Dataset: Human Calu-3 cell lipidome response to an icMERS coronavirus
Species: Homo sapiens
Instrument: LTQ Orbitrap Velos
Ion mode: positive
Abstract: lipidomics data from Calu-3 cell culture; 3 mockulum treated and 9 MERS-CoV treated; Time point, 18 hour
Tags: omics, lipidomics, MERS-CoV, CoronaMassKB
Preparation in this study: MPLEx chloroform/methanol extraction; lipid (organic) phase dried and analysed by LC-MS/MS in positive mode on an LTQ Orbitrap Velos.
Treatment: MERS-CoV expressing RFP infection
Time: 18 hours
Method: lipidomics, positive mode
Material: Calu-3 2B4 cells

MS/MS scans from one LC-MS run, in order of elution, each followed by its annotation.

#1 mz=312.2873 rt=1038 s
- high: 312.2883 [precursor], 284.2937 [C18H38NO+ loss of CO]
- low: 295.2621, 270.2785, 267.2671, 109.1005, 97.1006
ID: Likely formula C19H37NO2 ([M+H]+, ion C19H38NO2+).
Structure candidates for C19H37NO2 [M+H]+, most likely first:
N-formyloctadecanamide, CCCCCCCCCCCCCCCCCC(=O)NC=O (22%)
something else (78%)

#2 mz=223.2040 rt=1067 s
- high: 223.2046 [precursor]
- mid: 205.1942 [C15H25+ loss of H2O]
- low: 207.0314, 149.1319 [C11H17+ loss of C4H10O], 145.0643, 135.1162 [C10H15+ loss of C5H12O], 123.1163 [C9H15+ loss of C6H12O], 121.1004 [C9H13+ loss of C6H14O], 111.1161 [C8H15+ loss of C7H12O], 111.0798 [C7H11O+ loss of C8H16], 109.1006 [C8H13+ loss of C7H14O], 97.1006 [C7H13+ loss of C8H14O], 97.0640 [C6H9O+ loss of C9H18], 95.0849 [C7H11+ loss of C8H16O]
ID: Likely formula C15H26O ([M+H]+, ion C15H27O+).

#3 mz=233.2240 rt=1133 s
- high: 233.2251 [precursor]
- low: 205.1215, 177.1629 [C13H21+ loss of C4H8], 163.1476 [C12H19+ loss of C5H10], 151.1473 [C11H19+ loss of C6H10], 149.1318 [C11H17+ loss of C6H12], 149.0590, 137.1318 [C10H17+ loss of C7H12], 135.1162 [C10H15+ loss of C7H14], 135.0798, 123.1164 [C9H15+ loss of C8H14], 121.1005 [C9H13+ loss of C8H16], 109.1006 [C8H13+ loss of C9H16], 95.0848 [C7H11+ loss of C10H18]
ID: The ion is C17H29+.
Structure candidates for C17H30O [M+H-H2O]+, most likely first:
heptadeca-7,9,12-trien-6-ol, CCCCC=CCC=CC=CC(O)CCCCC (15%)
C=CCCCCCC(O)C=CC=CCCCCC (in silico) (3%)
something else (82%)

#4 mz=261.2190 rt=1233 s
- high: 261.2201 [precursor]
- mid: 243.2099 [C18H27+ loss of H2O]
- low: 173.1319 [C13H17+ loss of C5H12O], 163.1476 [C12H19+ loss of C6H10O], 161.1320 [C12H17+ loss of C6H12O], 149.1320 [C11H17+ loss of C7H12O], 147.1163 [C11H15+ loss of C7H14O], 145.1008 [C11H13+ loss of C7H16O], 135.1163 [C10H15+ loss of C8H14O], 133.1008 [C10H13+ loss of C8H16O], 121.1007 [C9H13+ loss of C9H16O], 107.0850 [C8H11+ loss of C10H18O], 95.0848 [C7H11+ loss of C11H18O], 93.0692 [C7H9+ loss of C11H20O]
ID: The ion is C18H29O+.

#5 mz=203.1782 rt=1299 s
- high: 203.1786 [precursor]
- low: 175.1475 [C13H19+ loss of C2H4], 161.1320 [C12H17+ loss of C3H6], 147.1164 [C11H15+ loss of C4H8], 135.1164 [C10H15+ loss of C5H8], 135.0800, 133.1007 [C10H13+ loss of C5H10], 121.1007 [C9H13+ loss of C6H10], 119.0850 [C9H11+ loss of C6H12], 109.1007 [C8H13+ loss of C7H10], 107.0850 [C8H11+ loss of C7H12], 105.0693 [C8H9+ loss of C7H14], 95.0849 [C7H11+ loss of C8H12], 91.0536 [C7H7+ loss of C8H16]
ID: The ion is C15H23+.

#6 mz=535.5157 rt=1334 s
- high: 268.2624 [C17H34NO+]
- mid: 251.2351 [C17H31O+], 233.2252 [C17H29+]
- low: 475.3730, 417.8529, 163.1473 [C12H19+], 149.1324 [C11H17+], 135.1161 [C10H15+], 128.1063 [C7H14NO+], 121.1007 [C9H13+], 114.0909 [C6H12NO+], 109.1004 [C8H13+], 97.1002 [C7H13+], 95.0845 [C7H11+]
ID: The ion is C34H67N2O2+.

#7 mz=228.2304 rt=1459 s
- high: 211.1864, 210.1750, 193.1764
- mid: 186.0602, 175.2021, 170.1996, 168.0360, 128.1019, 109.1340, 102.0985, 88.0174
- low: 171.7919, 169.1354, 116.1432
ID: Not annotated.

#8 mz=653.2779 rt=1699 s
- high: 653.2787 [precursor], 597.2172 [C32H32F3N2O6+ loss of C4H8]
- mid: 541.1545 [C28H24F3N2O6+ loss of C8H16]
- low: 409.0616, 385.1576, 329.0957
ID: Ion C36H40F3N2O6+; neutral C36H39F3N2O6, RDBE 17; structure open.

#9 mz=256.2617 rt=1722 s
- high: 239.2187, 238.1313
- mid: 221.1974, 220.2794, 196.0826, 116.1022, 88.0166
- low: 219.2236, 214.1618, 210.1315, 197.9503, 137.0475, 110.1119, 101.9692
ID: Unassigned.

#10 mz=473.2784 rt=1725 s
- high: 417.2171 [C24H34O4P+ loss of C4H8], 361.1548 [C20H26O4P+ loss of C8H16]
- low: 473.2793 [precursor], 375.1705, 363.1703, 319.1079, 305.0923 [C16H18O4P+ loss of C12H24]
ID: Likely formula C28H41O4P ([M+H]+, ion C28H42O4P+).
Structure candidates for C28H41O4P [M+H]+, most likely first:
CC(C)(C)c1cc2c(c(C(C)(C)C)c1)OP(=O)(O)Oc1c-2cc(C(C)(C)C)cc1C(C)(C)C (49%)
CCCc1cc2c(c(C(C)(C)C)c1)OP(=O)(O)Oc1c(cc(CCC)cc1C(C)(C)C)CC2 (3%)
something else (48%)

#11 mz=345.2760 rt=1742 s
- high: 345.2773 [precursor], 201.1267 [C14H17O+ loss of C9H20O]
- mid: 173.0954 [C12H13O+ loss of C11H24O]
- low: 219.1371 [C14H19O2+ loss of C9H18], 177.0904
ID: The ion is C23H37O2+.

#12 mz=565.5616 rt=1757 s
- high: 284.2934 [C18H38NO+]
- mid: 282.2776 [C18H36NO+]
- low: 445.2096, 265.2509 [C18H33O+], 264.3246, 247.2402 [C18H31+], 164.9196, 128.9525, 97.1001
ID: The ion is C36H73N2O2+.

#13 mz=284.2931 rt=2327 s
- high: 267.2672 [C18H35O+ loss of NH3]
- mid: 266.2552, 249.3156
- low: 248.3080, 247.3013, 165.1650, 164.1249, 157.1418, 152.1310, 150.0914, 115.1295, 111.0986, 97.1357, 88.0672
ID: The ion is C18H38NO+.

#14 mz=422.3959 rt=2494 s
- high: 405.3712 [C27H49O2+ loss of NH3], 359.3655 [C26H47+ loss of CH5NO2], 135.1163 [C10H15+], 121.1006 [C9H13+]
- mid: 422.3976 [precursor], 387.3602 [C27H47O+ loss of H2O + NH3], 377.3763 [C26H49O+ loss of CH3NO], 369.3496 [C27H45+ loss of 2 H2O + NH3], 149.1320 [C11H17+], 123.1163 [C9H15+], 109.1006 [C8H13+], 107.0849 [C8H11+], 97.1005 [C7H13+], 95.0848 [C7H11+]
ID: Ion formula probably C27H52NO2+.

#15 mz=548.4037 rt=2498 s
- high: 376.3918 [C26H50N+ loss of C3H9O6P]
- mid: 394.4022 [C26H52NO+ loss of C3H7O5P]
- low: 548.4039 [precursor], 530.3939, 474.3686 [C26H53NO4P+ loss of C3H6O2], 155.0096 [C3H8O5P+]
ID: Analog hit: LPE O-18:2 | [M+H]+ | delta +84.0939 | +C6H12. (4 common, 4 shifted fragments) That gives C29H58NO6P ([M+H]+). Likely change: C6H12 more (longer chain). The formula is firmer than the structure.

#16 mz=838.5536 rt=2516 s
- high: 653.5512, 509.2944
- mid: 820.6193, 437.3239 [C26H45O5+]
- low: 824.9852, 821.5059, 795.0474, 790.6097, 779.5319, 754.1364, 753.4197, 737.2599, 651.6873, 311.3783
ID: PS 40:5, C46H80NO10P, [M+H]+; phosphatidylserine by its class-specific fragments.

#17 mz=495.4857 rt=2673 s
- high: 477.4756 [C31H61N2O+ loss of H2O]
- mid: 495.4859 [precursor], 478.4597 [C31H60NO2+ loss of NH3]
- low: 460.4499 [C31H58NO+ loss of H2O + NH3], 434.4704, 183.1484, 142.1221, 124.1113
ID: Likely formula C31H62N2O2 ([M+H]+, ion C31H63N2O2+).

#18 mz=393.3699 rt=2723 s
- high: 375.3608 [C26H47O+ loss of H2O], 137.1319 [C10H17+], 123.1163 [C9H15+], 109.1006 [C8H13+], 97.1005 [C7H13+], 95.0849 [C7H11+]
- mid: 357.3511 [C26H45+ loss of 2 H2O], 217.0173, 183.1372 [C11H19O2+], 179.1785 [C13H23+], 165.1633 [C12H21+], 165.1266 [C11H17O+], 151.1475 [C11H19+], 111.1162 [C8H15+]
ID: Ion formula probably C26H49O2+.

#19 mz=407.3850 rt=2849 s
- high: 137.1319 [C10H17+], 123.1162 [C9H15+], 113.0591 [C6H9O2+], 109.1006 [C8H13+], 95.0848 [C7H11+]
- mid: 165.1633 [C12H21+], 155.1060 [C9H15O2+], 151.1475 [C11H19+], 151.1113 [C10H15O+], 137.0954 [C9H13O+], 127.0747 [C7H11O2+], 123.0799 [C8H11O+], 109.0644 [C7H9O+], 97.1006 [C7H13+]
ID: The ion is C27H51O2+.

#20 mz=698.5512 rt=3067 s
- high: 264.2675 [C18H34N+]
- mid: 252.2677 [C17H34N+]
- low: 536.5018, 520.5068 [C34H66NO2+ loss of C6H10O6], 518.4906 [C34H64NO2+ loss of C6H12O6], 506.4911 [C33H64NO2+ loss of C7H12O6], 282.2778 [C18H36NO+], 272.2574
ID: hexosylceramide; HexCer 18:1;O2/16:1; C40H75NO8; [M+H]+. Double-bond positions are not determined.

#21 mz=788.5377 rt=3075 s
- high: 184.0725 [C5H15NO4P+]
- low: 690.4561, 603.5319 [C39H71O4+ loss of C3H8NO6P], 352.2827, 350.1607, 349.1575, 339.2880, 265.2514, 135.1162, 124.9992 [C2H6O4P+], 121.1006 [C9H13+], 109.1006 [C8H13+], 97.1005, 95.0849 [C7H11+]
ID: Likely formula C42H78NO10P ([M+H]+, ion C42H79NO10P+).

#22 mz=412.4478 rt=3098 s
- high: 412.4493 [precursor]
- low: 394.4389 [C27H56N+ loss of H2O], 296.3299 [C20H42N+ loss of C7H16O], 268.2990 [C18H38N+ loss of C9H20O], 244.2627 [C15H34NO+ loss of C12H24], 240.2679 [C16H34N+ loss of C11H24O], 216.2315 [C13H30NO+ loss of C14H28], 212.2367 [C14H30N+], 184.2053 [C12H26N+], 156.1743 [C10H22N+]
ID: Likely formula C27H57NO ([M+H]+, ion C27H58NO+).

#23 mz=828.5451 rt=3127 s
- high: 645.4822, 146.9812 [C2H5NaO4P+]
- mid: 623.4999
- low: 513.2347 [C27H39NaO6P+], 441.2354 [C21H39NaO6P+], 184.0725, 131.0850 [C10H11+], 119.0849, 117.0693, 109.1006, 105.0692, 95.0848 [C7H11+], 93.0692, 91.0535 [C7H7+]
ID: Lipid PC 38:6 (C46H80NO8P, [M+Na]+); chains and positions are not fixed.

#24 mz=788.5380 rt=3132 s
- high: 603.5320 [C39H71O4+ loss of C3H8NO6P], 184.0726 [C5H15NO4P+]
- mid: 690.4568 [C40H67O7P+•]
- low: 729.4797, 728.4686, 647.4987, 605.5056, 350.2686, 341.3042, 265.2515, 263.2358, 185.0766, 146.9812
ID: Likely formula C42H78NO10P ([M+H]+, ion C42H79NO10P+).

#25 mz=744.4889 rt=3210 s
- high: 184.0727
- mid: 701.4494 [C39H67NaO7P+ loss of C2H5N], 603.4722 [C39H64NaO3+ loss of C2H8NO4P], 461.2046 [C23H35NaO6P+], 279.2674 [C19H35O+], 164.0079 [C2H8NNaO4P+], 120.9657
- low: 621.4817, 581.4910 [C39H65O3+ loss of C2H7NNaO4P], 417.2362 [C19H39NaO6P+], 176.9918 [C3H7NaO5P+], 146.9814 [C2H5NaO4P+], 145.9973 [C2H6NNaO3P+], 95.0849 [C7H11+]
ID: The ion is C41H72NNaO7P+.

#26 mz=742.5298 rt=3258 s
- high: 601.5173 [C39H69O4+ loss of C2H8NO4P], 184.0728 [C5H15NO4P+]
- mid: 602.5205
- low: 339.2887, 337.2726, 306.2782 [C20H36NO+], 265.2519 [C18H33O+], 263.2360 [C18H31O+], 149.1322, 135.1164 [C10H15+], 123.1164 [C9H15+], 121.1008 [C9H13+], 109.1008 [C8H13+], 95.0850 [C7H11+]
ID: The ion is C41H77NO8P+.

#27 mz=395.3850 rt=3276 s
- high: 395.3856 [precursor], 341.3400 [C22H45O2+ loss of C4H6]
- mid: 123.1163 [C9H15+], 111.1162 [C8H15+], 109.1006 [C8H13+], 97.1005 [C7H13+], 95.0849 [C7H11+]
- low: 153.1269 [C10H17O+], 149.1320 [C11H17+], 139.1114 [C9H15O+], 137.1320 [C10H17+], 135.1162 [C10H15+], 121.1006 [C9H13+], 103.0748 [C5H11O2+]
ID: Ion formula probably C26H51O2+.

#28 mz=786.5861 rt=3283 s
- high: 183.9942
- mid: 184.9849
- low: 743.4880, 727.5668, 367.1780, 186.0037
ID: No confident match or formula.

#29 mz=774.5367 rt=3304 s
- high: 385.2721 [C25H37O3+]
- mid: 390.2754 [C20H41NO4P+], 184.0726 [C5H15NO4P+]
- low: 292.2987 [C20H38N+], 185.0763, 145.1007 [C11H13+], 133.1006 [C10H13+], 131.0851 [C10H11+], 119.0850 [C9H11+], 107.0849 [C8H11+], 105.0693 [C8H9+], 95.0849 [C7H11+], 93.0692 [C7H9+], 91.0536 [C7H7+]
ID: The ion is C45H77NO7P+.

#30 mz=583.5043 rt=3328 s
- high: 279.2671 [C19H35O+]
- mid: 583.5067 [precursor], 135.1162 [C10H15+], 121.1007 [C9H13+], 119.0849 [C9H11+], 109.1006 [C8H13+], 107.0850 [C8H11+], 97.0641 [C6H9O+], 95.0849 [C7H11+], 93.0693 [C7H9+], 91.0535 [C7H7+]
- low: 133.1005 [C10H13+], 105.0691 [C8H9+], 97.1006 [C7H13+]
ID: Ion formula probably C39H67O3+.
